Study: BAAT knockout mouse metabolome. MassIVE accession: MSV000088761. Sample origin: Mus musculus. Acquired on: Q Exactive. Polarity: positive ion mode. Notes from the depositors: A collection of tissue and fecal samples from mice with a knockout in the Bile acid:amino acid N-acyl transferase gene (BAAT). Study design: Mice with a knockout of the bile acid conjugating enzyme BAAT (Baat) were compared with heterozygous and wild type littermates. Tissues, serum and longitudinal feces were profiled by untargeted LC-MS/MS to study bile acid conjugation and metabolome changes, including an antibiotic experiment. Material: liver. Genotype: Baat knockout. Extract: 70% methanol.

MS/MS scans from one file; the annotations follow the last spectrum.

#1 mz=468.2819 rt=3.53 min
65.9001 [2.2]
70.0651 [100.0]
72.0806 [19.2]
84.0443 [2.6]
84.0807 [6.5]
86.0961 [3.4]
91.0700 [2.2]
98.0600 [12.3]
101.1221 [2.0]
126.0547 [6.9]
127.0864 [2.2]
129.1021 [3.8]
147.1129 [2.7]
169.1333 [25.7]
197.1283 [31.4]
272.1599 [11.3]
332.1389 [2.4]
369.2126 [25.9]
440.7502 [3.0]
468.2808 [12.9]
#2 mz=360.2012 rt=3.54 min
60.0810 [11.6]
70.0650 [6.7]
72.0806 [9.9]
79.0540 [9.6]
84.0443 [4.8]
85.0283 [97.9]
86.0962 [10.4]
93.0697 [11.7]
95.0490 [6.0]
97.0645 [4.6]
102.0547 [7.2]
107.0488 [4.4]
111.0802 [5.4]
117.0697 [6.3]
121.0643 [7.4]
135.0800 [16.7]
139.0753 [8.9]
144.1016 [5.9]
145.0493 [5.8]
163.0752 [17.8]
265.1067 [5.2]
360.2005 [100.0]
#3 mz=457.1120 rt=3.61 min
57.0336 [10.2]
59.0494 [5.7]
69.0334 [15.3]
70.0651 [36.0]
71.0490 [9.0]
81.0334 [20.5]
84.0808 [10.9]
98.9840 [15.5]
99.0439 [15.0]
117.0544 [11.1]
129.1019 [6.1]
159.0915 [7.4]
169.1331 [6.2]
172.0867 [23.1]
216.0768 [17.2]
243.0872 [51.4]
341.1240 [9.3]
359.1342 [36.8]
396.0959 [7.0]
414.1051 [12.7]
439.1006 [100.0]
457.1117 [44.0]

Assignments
1 (468.2819): Ion C22H38N5O6+, likely [M+H]+ of C22H37N5O6; structure open. Likely class: Polypeptides. Confidence 0.96.
Possible structures for C22H37N5O6 [M+H]+ (probability): CC(C)C(N)C(=O)N1CCCC1C(=O)N1CCCC1C(=O)NC(C(=O)NCC(=O)O)C(C)C (in silico): 20% | none of these: 80%
Peak assignments: 70.0651: C4H8N+ | 72.0806: C4H10N+ | 84.0807: C5H10N+ | 98.0600: C5H8NO+ | 126.0547: C6H8NO2+ | 169.1333: C9H17N2O+ | 197.1283: C10H17N2O2+ | 272.1599: C12H22N3O4+ (loss of C10H16N2O2) | 369.2126: C17H29N4O5+ (loss of C5H9NO) | 468.2808: precursor
2 (360.2012): The ion is C17H30NO7+.
Peak assignments: 60.0810: C3H10N+ | 70.0650: C4H8N+ | 72.0806: C4H10N+ | 79.0540: C6H7+ | 84.0443: C4H6NO+ | 85.0283: C4H5O2+ | 86.0962: C5H12N+ | 93.0697: C7H9+ | 95.0490: C6H7O+ | 97.0645: C6H9O+ | 102.0547: C4H8NO2+ | 107.0488: C7H7O+ | 111.0802: C7H11O+ | 117.0697: C9H9+ | 121.0643: C8H9O+ | 135.0800: C9H11O+ | 139.0753: C8H11O2+ | 144.1016: C7H14NO2+ | 145.0493: C6H9O4+ | 163.0752: C10H11O2+ (loss of C7H19NO5) | 265.1067: C14H17O5+ (loss of C3H13NO2) | 360.2005: precursor
3 (457.1120): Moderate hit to flavin mononucleotide, Cc1cc2nc3c(=O)[nH]c(=O)nc-3n(CC(O)C(O)C(O)COP(=O)(O)O)c2cc1C; C17H21N4O9P as [M+H]+. The formula is firmer than the structure.
Peak assignments: 57.0336: C3H5O+ | 59.0494: C3H7O+ | 69.0334: C4H5O+ | 70.0651: C4H8N+ | 71.0490: C4H7O+ | 81.0334: C5H5O+ | 84.0808: C5H10N+ | 98.9840: H4O4P+ | 99.0439: C5H7O2+ | 117.0544: C5H9O3+ | 172.0867: C10H10N3+ | 216.0768: C11H10N3O2+ | 243.0872: C12H11N4O2+ | 359.1342: C17H19N4O5+ (loss of H3PO4) | 396.0959: C16H19N3O7P+ (loss of CH3NO2) | 414.1051: C16H21N3O8P+ (loss of HNCO) | 439.1006: C17H20N4O8P+ (loss of H2O) | 457.1117: precursor
